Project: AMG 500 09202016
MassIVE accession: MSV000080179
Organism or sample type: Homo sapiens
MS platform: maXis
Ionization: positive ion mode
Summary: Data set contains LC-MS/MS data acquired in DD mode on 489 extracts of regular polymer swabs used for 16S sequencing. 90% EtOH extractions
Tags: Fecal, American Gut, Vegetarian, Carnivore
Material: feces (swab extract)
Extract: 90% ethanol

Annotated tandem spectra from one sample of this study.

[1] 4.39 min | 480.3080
big peaks, > 30 %	339.288 [C21H39O3+]
mid-size peaks, 5–30 %	89.060 [C4H9O2+]; 133.083; 155.007; 165.091 [C10H13O2+]; 205.123 [C13H17O2+]; 308.295 [C20H38NO+]; 340.294; 419.249; 425.339; 443.354; 462.296 [C23H45NO6P+]; 480.309 [precursor]
small peaks, ≤ 5 %	81.070 [C6H9+]; 83.087; 85.101; 95.088; 121.065; 123.115; 124.014; 166.091; 177.089; 177.110; 198.049; 216.061; 426.338; 463.288
Annotation: Fragments are those of a lysophosphatidylethanolamine. Mass fits LPE 18:1, C23H46NO7P, as [M+H]+. The chain is known only by its carbons and double bonds.

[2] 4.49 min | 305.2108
big peaks, > 30 %	263.201 [C17H27O2+]; 305.211 [precursor]
mid-size peaks, 5–30 %	81.069; 95.086 [C7H11+]; 121.101 [C9H13+]; 135.116 [C10H15+]; 149.133 [C11H17+]; 161.095 [C11H13O+]; 163.147 [C12H19+]; 175.149 [C13H19+]; 189.125; 201.126; 203.109; 217.159 [C15H21O+]; 219.173; 235.170 [C15H23O2+]; 264.203; 303.307
small peaks, ≤ 5 %	79.055 [C6H7+]; 83.086 [C6H11+]; 93.069; 107.085 [C8H11+]; 118.075; 123.111; 177.158; 179.109; 220.175; 233.187
Annotation: The ion is C19H29O3+. Estimated probability 0.99.

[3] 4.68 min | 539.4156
big peaks, > 30 %	89.060 [C4H9O2+]; 133.086 [C6H13O3+]; 177.112 [C8H17O4+]
mid-size peaks, 5–30 %	85.101 [C6H13+]; 99.116 [C7H15+]; 169.196 [C12H25+]; 188.102; 213.222 [C14H29O+]; 221.138 [C10H21O5+]; 257.248 [C16H33O2+]; 371.227 [C16H35O9+]; 537.307; 539.415 [precursor]
small peaks, ≤ 5 %	87.045; 97.100; 109.100; 111.116; 114.135; 131.072; 144.078; 164.106; 166.089; 207.060; 210.115; 239.153; 265.166; 283.179; 309.190
Annotation: Ion C28H59O9+, likely [M+H]+ of C28H58O9; structure open. Class: Organooxygen compounds. Estimated probability 0.95.
Ranked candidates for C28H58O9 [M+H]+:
Octaethylene glycol monododecyl ether, CCCCCCCCCCCCOCCOCCOCCOCCOCCOCCOCCOCCO: 0.50
something else: 0.50
